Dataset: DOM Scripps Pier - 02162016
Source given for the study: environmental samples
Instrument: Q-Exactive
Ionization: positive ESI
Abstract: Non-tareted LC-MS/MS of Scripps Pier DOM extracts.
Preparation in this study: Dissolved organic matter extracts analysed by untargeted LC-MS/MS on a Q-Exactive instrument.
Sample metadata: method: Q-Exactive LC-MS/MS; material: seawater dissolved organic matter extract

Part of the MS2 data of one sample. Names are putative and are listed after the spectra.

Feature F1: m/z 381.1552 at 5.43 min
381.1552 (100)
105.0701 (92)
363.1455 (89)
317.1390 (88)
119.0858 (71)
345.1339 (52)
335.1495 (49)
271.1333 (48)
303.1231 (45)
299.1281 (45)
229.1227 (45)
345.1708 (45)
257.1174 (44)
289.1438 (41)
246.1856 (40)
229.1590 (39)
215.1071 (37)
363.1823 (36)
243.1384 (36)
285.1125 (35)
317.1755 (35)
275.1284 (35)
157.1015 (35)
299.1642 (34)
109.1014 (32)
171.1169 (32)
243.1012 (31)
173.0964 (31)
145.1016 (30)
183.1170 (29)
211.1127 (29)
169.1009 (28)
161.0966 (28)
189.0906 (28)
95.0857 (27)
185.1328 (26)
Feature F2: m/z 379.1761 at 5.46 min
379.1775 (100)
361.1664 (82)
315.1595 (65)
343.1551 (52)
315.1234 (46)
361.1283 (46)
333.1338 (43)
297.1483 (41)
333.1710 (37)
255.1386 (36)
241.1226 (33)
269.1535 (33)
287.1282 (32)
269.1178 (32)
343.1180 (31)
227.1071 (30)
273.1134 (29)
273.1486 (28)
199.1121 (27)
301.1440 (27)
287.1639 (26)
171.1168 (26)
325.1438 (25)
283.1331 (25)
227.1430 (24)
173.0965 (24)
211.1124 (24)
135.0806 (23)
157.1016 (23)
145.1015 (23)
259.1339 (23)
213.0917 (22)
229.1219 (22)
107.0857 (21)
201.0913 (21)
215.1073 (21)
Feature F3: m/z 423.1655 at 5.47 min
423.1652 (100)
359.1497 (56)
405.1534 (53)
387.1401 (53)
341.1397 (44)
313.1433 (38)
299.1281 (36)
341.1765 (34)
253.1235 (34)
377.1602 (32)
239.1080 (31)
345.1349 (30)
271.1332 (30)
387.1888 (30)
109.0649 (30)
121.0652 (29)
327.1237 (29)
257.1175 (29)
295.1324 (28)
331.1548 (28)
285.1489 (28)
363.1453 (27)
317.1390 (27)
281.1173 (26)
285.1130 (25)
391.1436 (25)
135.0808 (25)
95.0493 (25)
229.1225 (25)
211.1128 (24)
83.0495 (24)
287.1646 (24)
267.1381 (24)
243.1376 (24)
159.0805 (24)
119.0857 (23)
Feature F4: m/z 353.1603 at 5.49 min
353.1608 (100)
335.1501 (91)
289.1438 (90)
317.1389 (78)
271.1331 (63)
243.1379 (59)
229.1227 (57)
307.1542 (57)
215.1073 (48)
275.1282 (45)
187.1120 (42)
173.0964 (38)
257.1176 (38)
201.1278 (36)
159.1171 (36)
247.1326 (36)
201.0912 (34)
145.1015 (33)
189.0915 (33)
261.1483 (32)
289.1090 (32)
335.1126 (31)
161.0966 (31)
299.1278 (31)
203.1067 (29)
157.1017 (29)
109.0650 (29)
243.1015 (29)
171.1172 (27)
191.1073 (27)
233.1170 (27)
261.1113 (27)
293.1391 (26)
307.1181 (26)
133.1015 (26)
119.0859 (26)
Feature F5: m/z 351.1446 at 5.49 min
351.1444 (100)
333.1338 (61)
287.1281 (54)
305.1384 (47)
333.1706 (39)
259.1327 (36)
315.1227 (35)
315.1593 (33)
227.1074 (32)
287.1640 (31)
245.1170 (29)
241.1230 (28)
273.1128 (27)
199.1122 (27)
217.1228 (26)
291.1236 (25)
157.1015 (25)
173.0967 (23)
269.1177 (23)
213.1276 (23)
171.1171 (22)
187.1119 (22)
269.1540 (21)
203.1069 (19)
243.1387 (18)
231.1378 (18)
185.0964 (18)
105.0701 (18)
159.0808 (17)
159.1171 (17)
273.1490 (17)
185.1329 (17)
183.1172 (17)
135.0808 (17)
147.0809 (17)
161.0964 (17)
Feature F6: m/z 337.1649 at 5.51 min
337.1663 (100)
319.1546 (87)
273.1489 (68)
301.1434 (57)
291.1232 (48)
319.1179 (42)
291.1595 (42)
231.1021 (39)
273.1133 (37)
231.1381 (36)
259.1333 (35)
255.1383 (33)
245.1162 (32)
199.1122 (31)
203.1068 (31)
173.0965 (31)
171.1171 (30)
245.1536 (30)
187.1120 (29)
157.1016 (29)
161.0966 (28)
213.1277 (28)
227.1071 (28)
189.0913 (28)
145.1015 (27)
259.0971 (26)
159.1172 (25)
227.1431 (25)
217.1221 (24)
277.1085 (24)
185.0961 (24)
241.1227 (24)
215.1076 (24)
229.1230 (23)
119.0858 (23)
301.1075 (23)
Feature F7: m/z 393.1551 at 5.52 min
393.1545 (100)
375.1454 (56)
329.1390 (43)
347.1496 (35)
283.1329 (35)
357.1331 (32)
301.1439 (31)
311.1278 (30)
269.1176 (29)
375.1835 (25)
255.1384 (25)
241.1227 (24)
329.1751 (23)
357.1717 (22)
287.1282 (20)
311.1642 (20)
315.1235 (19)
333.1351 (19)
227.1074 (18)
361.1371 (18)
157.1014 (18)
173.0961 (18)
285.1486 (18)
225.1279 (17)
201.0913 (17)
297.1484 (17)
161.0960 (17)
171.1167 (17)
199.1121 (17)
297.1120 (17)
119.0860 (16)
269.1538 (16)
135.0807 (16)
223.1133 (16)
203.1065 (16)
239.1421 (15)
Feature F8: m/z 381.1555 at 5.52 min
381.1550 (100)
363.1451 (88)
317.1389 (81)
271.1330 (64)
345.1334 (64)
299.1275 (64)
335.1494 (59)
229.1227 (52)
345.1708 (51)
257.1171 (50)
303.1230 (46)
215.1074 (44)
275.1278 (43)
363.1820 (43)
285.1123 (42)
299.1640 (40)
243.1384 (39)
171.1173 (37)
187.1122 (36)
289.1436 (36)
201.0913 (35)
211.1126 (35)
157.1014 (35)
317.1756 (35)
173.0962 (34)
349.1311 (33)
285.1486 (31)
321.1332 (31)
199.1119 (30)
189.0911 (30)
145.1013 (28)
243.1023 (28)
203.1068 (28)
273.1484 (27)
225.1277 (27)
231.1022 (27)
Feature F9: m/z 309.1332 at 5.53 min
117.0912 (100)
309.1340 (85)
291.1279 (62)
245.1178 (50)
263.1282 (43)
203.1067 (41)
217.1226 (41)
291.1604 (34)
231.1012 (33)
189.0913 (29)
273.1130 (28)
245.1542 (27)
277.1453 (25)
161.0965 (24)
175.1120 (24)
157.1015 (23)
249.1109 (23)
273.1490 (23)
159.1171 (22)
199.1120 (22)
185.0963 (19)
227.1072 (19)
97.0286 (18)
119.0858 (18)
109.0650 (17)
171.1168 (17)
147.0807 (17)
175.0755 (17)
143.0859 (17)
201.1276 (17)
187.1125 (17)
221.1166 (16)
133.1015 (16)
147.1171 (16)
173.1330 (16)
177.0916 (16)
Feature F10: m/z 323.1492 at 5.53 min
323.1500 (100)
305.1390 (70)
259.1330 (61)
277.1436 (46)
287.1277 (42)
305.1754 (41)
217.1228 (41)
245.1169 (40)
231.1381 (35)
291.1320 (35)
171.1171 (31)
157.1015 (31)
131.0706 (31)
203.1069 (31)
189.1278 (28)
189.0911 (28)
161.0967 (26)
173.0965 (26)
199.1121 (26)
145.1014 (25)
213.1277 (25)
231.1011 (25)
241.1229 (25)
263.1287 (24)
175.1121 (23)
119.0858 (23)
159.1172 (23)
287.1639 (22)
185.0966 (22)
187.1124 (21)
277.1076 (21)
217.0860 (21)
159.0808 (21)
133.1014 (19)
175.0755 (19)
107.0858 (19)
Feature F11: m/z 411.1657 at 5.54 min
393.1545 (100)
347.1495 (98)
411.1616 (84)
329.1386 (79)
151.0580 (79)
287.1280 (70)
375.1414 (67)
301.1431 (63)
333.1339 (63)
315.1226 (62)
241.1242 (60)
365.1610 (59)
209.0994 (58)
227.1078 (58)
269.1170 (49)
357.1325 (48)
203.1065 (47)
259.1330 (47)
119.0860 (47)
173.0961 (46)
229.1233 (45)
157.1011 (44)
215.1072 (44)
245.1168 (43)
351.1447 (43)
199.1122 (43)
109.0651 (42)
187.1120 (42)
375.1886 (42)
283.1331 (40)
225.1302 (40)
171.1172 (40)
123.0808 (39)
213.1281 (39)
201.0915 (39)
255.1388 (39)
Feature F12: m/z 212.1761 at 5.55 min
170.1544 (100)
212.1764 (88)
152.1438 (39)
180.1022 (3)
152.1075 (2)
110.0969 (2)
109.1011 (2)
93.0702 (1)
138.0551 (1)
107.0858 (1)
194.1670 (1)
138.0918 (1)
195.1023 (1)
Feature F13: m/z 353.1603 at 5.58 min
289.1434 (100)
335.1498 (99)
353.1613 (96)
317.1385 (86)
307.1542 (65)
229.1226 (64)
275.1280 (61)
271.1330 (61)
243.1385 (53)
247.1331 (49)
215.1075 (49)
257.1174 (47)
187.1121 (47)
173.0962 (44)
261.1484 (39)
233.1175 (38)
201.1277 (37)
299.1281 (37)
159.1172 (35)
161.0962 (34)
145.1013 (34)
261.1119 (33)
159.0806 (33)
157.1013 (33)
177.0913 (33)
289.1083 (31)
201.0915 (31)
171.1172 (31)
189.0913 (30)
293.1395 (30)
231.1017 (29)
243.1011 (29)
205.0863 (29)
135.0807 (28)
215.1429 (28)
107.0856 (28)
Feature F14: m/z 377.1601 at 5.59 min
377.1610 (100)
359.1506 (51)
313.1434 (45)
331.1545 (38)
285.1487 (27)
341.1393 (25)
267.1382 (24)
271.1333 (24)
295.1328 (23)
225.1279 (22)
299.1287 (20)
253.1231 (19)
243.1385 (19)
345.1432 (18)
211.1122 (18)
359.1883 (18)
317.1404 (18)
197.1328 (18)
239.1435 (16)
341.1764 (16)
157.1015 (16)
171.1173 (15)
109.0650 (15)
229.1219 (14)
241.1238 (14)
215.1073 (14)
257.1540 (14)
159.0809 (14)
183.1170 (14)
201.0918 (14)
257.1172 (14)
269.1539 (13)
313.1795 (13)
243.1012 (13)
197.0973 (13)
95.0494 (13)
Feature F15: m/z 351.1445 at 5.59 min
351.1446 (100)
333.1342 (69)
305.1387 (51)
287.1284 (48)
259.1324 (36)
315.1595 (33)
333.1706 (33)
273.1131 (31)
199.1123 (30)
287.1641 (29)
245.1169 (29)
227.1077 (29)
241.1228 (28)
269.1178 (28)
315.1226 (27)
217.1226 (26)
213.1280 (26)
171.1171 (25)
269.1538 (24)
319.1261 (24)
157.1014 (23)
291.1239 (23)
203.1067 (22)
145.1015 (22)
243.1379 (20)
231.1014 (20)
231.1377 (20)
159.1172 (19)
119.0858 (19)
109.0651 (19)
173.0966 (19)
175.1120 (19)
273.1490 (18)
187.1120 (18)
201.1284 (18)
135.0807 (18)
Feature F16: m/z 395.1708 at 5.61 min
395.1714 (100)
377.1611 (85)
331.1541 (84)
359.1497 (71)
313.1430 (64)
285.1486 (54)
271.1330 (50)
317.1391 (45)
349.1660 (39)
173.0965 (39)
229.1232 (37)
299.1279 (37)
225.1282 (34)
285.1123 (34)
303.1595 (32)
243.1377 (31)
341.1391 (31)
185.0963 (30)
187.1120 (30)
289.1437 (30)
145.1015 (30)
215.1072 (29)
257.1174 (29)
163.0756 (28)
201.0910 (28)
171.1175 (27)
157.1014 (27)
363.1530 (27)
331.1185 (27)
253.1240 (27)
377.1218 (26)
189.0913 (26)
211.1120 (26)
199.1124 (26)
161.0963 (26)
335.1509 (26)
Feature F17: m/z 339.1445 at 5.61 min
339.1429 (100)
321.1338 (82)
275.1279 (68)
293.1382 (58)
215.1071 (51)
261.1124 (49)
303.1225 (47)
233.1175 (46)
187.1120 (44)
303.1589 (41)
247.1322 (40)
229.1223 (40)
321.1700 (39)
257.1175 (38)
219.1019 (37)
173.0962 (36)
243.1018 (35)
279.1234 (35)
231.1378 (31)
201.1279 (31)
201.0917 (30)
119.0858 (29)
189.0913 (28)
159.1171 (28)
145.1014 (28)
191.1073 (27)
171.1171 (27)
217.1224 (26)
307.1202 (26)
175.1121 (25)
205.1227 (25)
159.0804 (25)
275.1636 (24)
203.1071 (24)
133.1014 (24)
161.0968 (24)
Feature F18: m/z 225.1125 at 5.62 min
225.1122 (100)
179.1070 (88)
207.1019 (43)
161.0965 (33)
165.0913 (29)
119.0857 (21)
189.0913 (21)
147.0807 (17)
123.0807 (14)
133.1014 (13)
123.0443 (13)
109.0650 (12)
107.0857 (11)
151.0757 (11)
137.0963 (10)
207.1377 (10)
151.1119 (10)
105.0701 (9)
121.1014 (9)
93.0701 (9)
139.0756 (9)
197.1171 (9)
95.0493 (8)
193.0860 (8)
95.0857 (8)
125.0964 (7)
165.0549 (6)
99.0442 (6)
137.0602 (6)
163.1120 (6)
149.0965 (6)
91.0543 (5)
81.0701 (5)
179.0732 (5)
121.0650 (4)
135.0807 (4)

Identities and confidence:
F1 (381.1552): Composition C19H25O8+; not identified further.
Peaks:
381.1552 C19H25O8+ (precursor)
363.1455 C19H23O7+
345.1339 C19H21O6+
335.1495 C18H23O6+
317.1390 C18H21O5+
303.1231 C17H19O5+
299.1281 C18H19O4+
289.1438 C17H21O4+
285.1125 C17H17O4+
275.1284 C16H19O4+
271.1333 C17H19O3+
257.1174 C16H17O3+
243.1384 C16H19O2+
243.1012 C15H15O3+
229.1590 C16H21O+
229.1227 C15H17O2+
215.1071 C14H15O2+
211.1127 C15H15O+
189.0906 C12H13O2+
185.1328 C14H17+
183.1170 C14H15+
173.0964 C12H13O+
171.1169 C13H15+
169.1009 C13H13+
161.0966 C11H13O+
157.1015 C12H13+
145.1016 C11H13+
119.0858 C9H11+
109.1014 C8H13+
105.0701 C8H9+
95.0857 C7H11+
F2 (379.1761): C20H27O7+; most likely C20H26O7 as [M+H]+. No structure assigned.
Peaks:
379.1775 C20H27O7+ (precursor)
361.1664 C20H25O6+
343.1551 C20H23O5+
333.1710 C19H25O5+
333.1338 C18H21O6+
325.1438 C20H21O4+
315.1595 C19H23O4+
315.1234 C18H19O5+
301.1440 C18H21O4+
297.1483 C19H21O3+
287.1639 C18H23O3+
287.1282 C17H19O4+
283.1331 C18H19O3+
273.1486 C17H21O3+
273.1134 C16H17O4+
269.1535 C18H21O2+
269.1178 C17H17O3+
259.1339 C16H19O3+
255.1386 C17H19O2+
241.1226 C16H17O2+
229.1219 C15H17O2+
227.1430 C16H19O+
227.1071 C15H15O2+
215.1073 C14H15O2+
213.0917 C14H13O2+
211.1124 C15H15O+
201.0913 C13H13O2+
199.1121 C14H15O+
173.0965 C12H13O+
171.1168 C13H15+
157.1016 C12H13+
145.1015 C11H13+
135.0806 C9H11O+
107.0857 C8H11+
F3 (423.1655): C21H27O9+; most likely C21H26O9 as [M+H]+. No structure assigned. Likely class: Prenol lipids.
Peaks:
423.1652 C21H27O9+ (precursor)
405.1534 C21H25O8+
377.1602 C20H25O7+
363.1453 C19H23O7+
359.1497 C20H23O6+
345.1349 C19H21O6+
341.1397 C20H21O5+
331.1548 C19H23O5+
327.1237 C19H19O5+
317.1390 C18H21O5+
313.1433 C19H21O4+
299.1281 C18H19O4+
295.1324 C19H19O3+
287.1646 C18H23O3+
285.1489 C18H21O3+
285.1130 C17H17O4+
281.1173 C18H17O3+
271.1332 C17H19O3+
267.1381 C18H19O2+
257.1175 C16H17O3+
253.1235 C17H17O2+
243.1376 C16H19O2+
239.1080 C16H15O2+
229.1225 C15H17O2+
211.1128 C15H15O+
159.0805 C11H11O+
135.0808 C9H11O+
121.0652 C8H9O+
119.0857 C9H11+
109.0649 C7H9O+
95.0493 C6H7O+
83.0495 C5H7O+
F4 (353.1603): C18H25O7+; most likely C18H24O7 as [M+H]+. No structure assigned.
Peaks:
353.1608 C18H25O7+ (precursor)
335.1501 C18H23O6+
317.1389 C18H21O5+
307.1542 C17H23O5+
307.1181 C16H19O6+
299.1278 C18H19O4+
293.1391 C16H21O5+
289.1438 C17H21O4+
275.1282 C16H19O4+
271.1331 C17H19O3+
261.1483 C16H21O3+
257.1176 C16H17O3+
247.1326 C15H19O3+
243.1379 C16H19O2+
243.1015 C15H15O3+
233.1170 C14H17O3+
229.1227 C15H17O2+
215.1073 C14H15O2+
203.1067 C13H15O2+
201.1278 C14H17O+
201.0912 C13H13O2+
191.1073 C12H15O2+
189.0915 C12H13O2+
187.1120 C13H15O+
173.0964 C12H13O+
171.1172 C13H15+
161.0966 C11H13O+
159.1171 C12H15+
157.1017 C12H13+
145.1015 C11H13+
133.1015 C10H13+
119.0859 C9H11+
109.0650 C7H9O+
F5 (351.1446): Composition C18H23O7+; not identified further.
Peaks:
351.1444 C18H23O7+ (precursor)
333.1338 C18H21O6+
315.1227 C18H19O5+
305.1384 C17H21O5+
291.1236 C16H19O5+
287.1281 C17H19O4+
273.1490 C17H21O3+
273.1128 C16H17O4+
269.1177 C17H17O3+
259.1327 C16H19O3+
245.1170 C15H17O3+
243.1387 C16H19O2+
241.1230 C16H17O2+
231.1378 C15H19O2+
227.1074 C15H15O2+
217.1228 C14H17O2+
213.1276 C15H17O+
203.1069 C13H15O2+
199.1122 C14H15O+
187.1119 C13H15O+
185.1329 C14H17+
185.0964 C13H13O+
183.1172 C14H15+
173.0967 C12H13O+
171.1171 C13H15+
161.0964 C11H13O+
159.1171 C12H15+
159.0808 C11H11O+
157.1015 C12H13+
147.0809 C10H11O+
135.0808 C9H11O+
105.0701 C8H9+
F6 (337.1649): C18H25O6+; most likely C18H24O6 as [M+H]+. No structure assigned.
Peaks:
337.1663 C18H25O6+ (precursor)
319.1546 C18H23O5+
301.1434 C18H21O4+
291.1595 C17H23O4+
291.1232 C16H19O5+
277.1085 C15H17O5+
273.1489 C17H21O3+
273.1133 C16H17O4+
259.1333 C16H19O3+
259.0971 C15H15O4+
255.1383 C17H19O2+
245.1536 C16H21O2+
241.1227 C16H17O2+
231.1381 C15H19O2+
231.1021 C14H15O3+
229.1230 C15H17O2+
227.1431 C16H19O+
227.1071 C15H15O2+
217.1221 C14H17O2+
215.1076 C14H15O2+
213.1277 C15H17O+
203.1068 C13H15O2+
199.1122 C14H15O+
189.0913 C12H13O2+
187.1120 C13H15O+
185.0961 C13H13O+
173.0965 C12H13O+
171.1171 C13H15+
161.0966 C11H13O+
159.1172 C12H15+
157.1016 C12H13+
145.1015 C11H13+
119.0858 C9H11+
F7 (393.1551): Composition C20H25O8+; not identified further.
Peaks:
393.1545 C20H25O8+ (precursor)
375.1454 C20H23O7+
357.1331 C20H21O6+
347.1496 C19H23O6+
333.1351 C18H21O6+
329.1390 C19H21O5+
315.1235 C18H19O5+
311.1278 C19H19O4+
301.1439 C18H21O4+
297.1484 C19H21O3+
297.1120 C18H17O4+
287.1282 C17H19O4+
285.1486 C18H21O3+
283.1329 C18H19O3+
269.1538 C18H21O2+
269.1176 C17H17O3+
255.1384 C17H19O2+
241.1227 C16H17O2+
227.1074 C15H15O2+
225.1279 C16H17O+
203.1065 C13H15O2+
201.0913 C13H13O2+
199.1121 C14H15O+
173.0961 C12H13O+
171.1167 C13H15+
161.0960 C11H13O+
157.1014 C12H13+
135.0807 C9H11O+
119.0860 C9H11+
F8 (381.1555): C19H25O8+; most likely C19H24O8 as [M+H]+. No structure assigned.
Peaks:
381.1550 C19H25O8+ (precursor)
363.1451 C19H23O7+
345.1334 C19H21O6+
335.1494 C18H23O6+
321.1332 C17H21O6+
317.1389 C18H21O5+
303.1230 C17H19O5+
299.1275 C18H19O4+
289.1436 C17H21O4+
285.1486 C18H21O3+
285.1123 C17H17O4+
275.1278 C16H19O4+
273.1484 C17H21O3+
271.1330 C17H19O3+
257.1171 C16H17O3+
243.1384 C16H19O2+
243.1023 C15H15O3+
231.1022 C14H15O3+
229.1227 C15H17O2+
225.1277 C16H17O+
215.1074 C14H15O2+
211.1126 C15H15O+
203.1068 C13H15O2+
201.0913 C13H13O2+
199.1119 C14H15O+
189.0911 C12H13O2+
187.1122 C13H15O+
173.0962 C12H13O+
171.1173 C13H15+
157.1014 C12H13+
145.1013 C11H13+
F9 (309.1332): C16H21O6+; most likely C16H20O6 as [M+H]+. No structure assigned.
Peaks:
309.1340 C16H21O6+ (precursor)
273.1130 C16H17O4+
263.1282 C15H19O4+
245.1178 C15H17O3+
231.1012 C14H15O3+
227.1072 C15H15O2+
221.1166 C13H17O3+
217.1226 C14H17O2+
203.1067 C13H15O2+
201.1276 C14H17O+
199.1120 C14H15O+
189.0913 C12H13O2+
187.1125 C13H15O+
185.0963 C13H13O+
177.0916 C11H13O2+
175.1120 C12H15O+
175.0755 C11H11O2+
173.1330 C13H17+
171.1168 C13H15+
161.0965 C11H13O+
159.1171 C12H15+
157.1015 C12H13+
147.1171 C11H15+
147.0807 C10H11O+
143.0859 C11H11+
133.1015 C10H13+
119.0858 C9H11+
117.0912 C6H13O2+
109.0650 C7H9O+
97.0286 C5H5O2+
F10 (323.1492): Composition C17H23O6+; not identified further.
Peaks:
323.1500 C17H23O6+ (precursor)
305.1390 C17H21O5+
287.1277 C17H19O4+
277.1436 C16H21O4+
277.1076 C15H17O5+
263.1287 C15H19O4+
259.1330 C16H19O3+
245.1169 C15H17O3+
241.1229 C16H17O2+
231.1381 C15H19O2+
231.1011 C14H15O3+
217.1228 C14H17O2+
217.0860 C13H13O3+
213.1277 C15H17O+
203.1069 C13H15O2+
199.1121 C14H15O+
189.1278 C13H17O+
189.0911 C12H13O2+
187.1124 C13H15O+
185.0966 C13H13O+
175.1121 C12H15O+
175.0755 C11H11O2+
173.0965 C12H13O+
171.1171 C13H15+
161.0967 C11H13O+
159.1172 C12H15+
159.0808 C11H11O+
157.1015 C12H13+
145.1014 C11H13+
133.1014 C10H13+
131.0706 C6H11O3+
119.0858 C9H11+
107.0858 C8H11+
F11 (411.1657): Ion formula probably C20H27O9+.
Peaks:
411.1616 C20H27O9+ (precursor)
393.1545 C20H25O8+
365.1610 C19H25O7+
357.1325 C20H21O6+
351.1447 C18H23O7+
347.1495 C19H23O6+
333.1339 C18H21O6+
329.1386 C19H21O5+
315.1226 C18H19O5+
301.1431 C18H21O4+
287.1280 C17H19O4+
283.1331 C18H19O3+
269.1170 C17H17O3+
259.1330 C16H19O3+
255.1388 C17H19O2+
245.1168 C15H17O3+
229.1233 C15H17O2+
227.1078 C15H15O2+
215.1072 C14H15O2+
213.1281 C15H17O+
203.1065 C13H15O2+
201.0915 C13H13O2+
199.1122 C14H15O+
187.1120 C13H15O+
173.0961 C12H13O+
171.1172 C13H15+
157.1011 C12H13+
123.0808 C8H11O+
119.0860 C9H11+
109.0651 C7H9O+
F12 (212.1761): C11H22N3O+; most likely C11H21N3O as [M+H]+. No structure assigned.
Peaks:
212.1764 C11H22N3O+ (precursor)
170.1544 C10H20NO+
152.1438 C10H18N+
F13 (353.1603): C18H25O7+; most likely C18H24O7 as [M+H]+. No structure assigned.
Peaks:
353.1613 C18H25O7+ (precursor)
335.1498 C18H23O6+
317.1385 C18H21O5+
307.1542 C17H23O5+
299.1281 C18H19O4+
293.1395 C16H21O5+
289.1434 C17H21O4+
289.1083 C16H17O5+
275.1280 C16H19O4+
271.1330 C17H19O3+
261.1484 C16H21O3+
261.1119 C15H17O4+
257.1174 C16H17O3+
247.1331 C15H19O3+
243.1385 C16H19O2+
243.1011 C15H15O3+
233.1175 C14H17O3+
231.1017 C14H15O3+
229.1226 C15H17O2+
215.1429 C15H19O+
215.1075 C14H15O2+
205.0863 C12H13O3+
201.1277 C14H17O+
201.0915 C13H13O2+
189.0913 C12H13O2+
187.1121 C13H15O+
177.0913 C11H13O2+
173.0962 C12H13O+
171.1172 C13H15+
161.0962 C11H13O+
159.1172 C12H15+
159.0806 C11H11O+
157.1013 C12H13+
145.1013 C11H13+
135.0807 C9H11O+
107.0856 C8H11+
F14 (377.1601): Composition C20H25O7+; not identified further.
Peaks:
377.1610 C20H25O7+ (precursor)
359.1506 C20H23O6+
341.1393 C20H21O5+
331.1545 C19H23O5+
313.1434 C19H21O4+
299.1287 C18H19O4+
295.1328 C19H19O3+
285.1487 C18H21O3+
271.1333 C17H19O3+
269.1539 C18H21O2+
267.1382 C18H19O2+
257.1540 C17H21O2+
257.1172 C16H17O3+
253.1231 C17H17O2+
243.1385 C16H19O2+
243.1012 C15H15O3+
239.1435 C17H19O+
229.1219 C15H17O2+
225.1279 C16H17O+
215.1073 C14H15O2+
211.1122 C15H15O+
201.0918 C13H13O2+
197.1328 C15H17+
197.0973 C14H13O+
183.1170 C14H15+
171.1173 C13H15+
159.0809 C11H11O+
157.1015 C12H13+
109.0650 C7H9O+
95.0494 C6H7O+
F15 (351.1445): Composition C18H23O7+; not identified further.
Peaks:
351.1446 C18H23O7+ (precursor)
333.1342 C18H21O6+
315.1226 C18H19O5+
305.1387 C17H21O5+
291.1239 C16H19O5+
287.1284 C17H19O4+
273.1490 C17H21O3+
273.1131 C16H17O4+
269.1178 C17H17O3+
259.1324 C16H19O3+
245.1169 C15H17O3+
243.1379 C16H19O2+
241.1228 C16H17O2+
231.1377 C15H19O2+
231.1014 C14H15O3+
227.1077 C15H15O2+
217.1226 C14H17O2+
213.1280 C15H17O+
203.1067 C13H15O2+
201.1284 C14H17O+
199.1123 C14H15O+
187.1120 C13H15O+
175.1120 C12H15O+
173.0966 C12H13O+
171.1171 C13H15+
159.1172 C12H15+
157.1014 C12H13+
145.1015 C11H13+
135.0807 C9H11O+
119.0858 C9H11+
109.0651 C7H9O+
F16 (395.1708): C20H27O8+; most likely C20H26O8 as [M+H]+. No structure assigned. Likely class: Prenol lipids.
Peaks:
395.1714 C20H27O8+ (precursor)
377.1611 C20H25O7+
359.1497 C20H23O6+
349.1660 C19H25O6+
341.1391 C20H21O5+
335.1509 C18H23O6+
331.1541 C19H23O5+
331.1185 C18H19O6+
317.1391 C18H21O5+
313.1430 C19H21O4+
303.1595 C18H23O4+
299.1279 C18H19O4+
289.1437 C17H21O4+
285.1486 C18H21O3+
285.1123 C17H17O4+
271.1330 C17H19O3+
257.1174 C16H17O3+
243.1377 C16H19O2+
229.1232 C15H17O2+
225.1282 C16H17O+
215.1072 C14H15O2+
211.1120 C15H15O+
201.0910 C13H13O2+
199.1124 C14H15O+
189.0913 C12H13O2+
187.1120 C13H15O+
185.0963 C13H13O+
173.0965 C12H13O+
171.1175 C13H15+
163.0756 C10H11O2+
161.0963 C11H13O+
157.1014 C12H13+
145.1015 C11H13+
F17 (339.1445): C17H23O7+; most likely C17H22O7 as [M+H]+. No structure assigned.
Peaks:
339.1429 C17H23O7+ (precursor)
321.1338 C17H21O6+
303.1225 C17H19O5+
293.1382 C16H21O5+
279.1234 C15H19O5+
275.1279 C16H19O4+
261.1124 C15H17O4+
257.1175 C16H17O3+
247.1322 C15H19O3+
243.1018 C15H15O3+
233.1175 C14H17O3+
231.1378 C15H19O2+
229.1223 C15H17O2+
219.1019 C13H15O3+
217.1224 C14H17O2+
215.1071 C14H15O2+
205.1227 C13H17O2+
203.1071 C13H15O2+
201.1279 C14H17O+
201.0917 C13H13O2+
191.1073 C12H15O2+
189.0913 C12H13O2+
187.1120 C13H15O+
175.1121 C12H15O+
173.0962 C12H13O+
171.1171 C13H15+
161.0968 C11H13O+
159.1171 C12H15+
159.0804 C11H11O+
145.1014 C11H13+
133.1014 C10H13+
119.0858 C9H11+
F18 (225.1125): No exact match. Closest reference: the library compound, CC(C(=O)O)=C1CCC2(C)CCC(O)C(C)C2C1=O ([M+H]+ 267.1591), shifted by -42.0470 (-C3H6). So [M+H]+ of C12H16O4. The scaffold is a hypothesis.
Peaks:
225.1122 C12H17O4+ (precursor)
207.1019 C12H15O3+
189.0913 C12H13O2+
179.1070 C11H15O2+
165.0913 C10H13O2+
161.0965 C11H13O+
151.1119 C10H15O+
149.0965 C10H13O+
147.0807 C10H11O+
137.0963 C9H13O+
133.1014 C10H13+
125.0964 C8H13O+
123.0807 C8H11O+
121.1014 C9H13+
121.0650 C8H9O+
119.0857 C9H11+
109.0650 C7H9O+
107.0857 C8H11+
105.0701 C8H9+
95.0857 C7H11+
95.0493 C6H7O+
93.0701 C7H9+
91.0543 C7H7+
81.0701 C6H9+
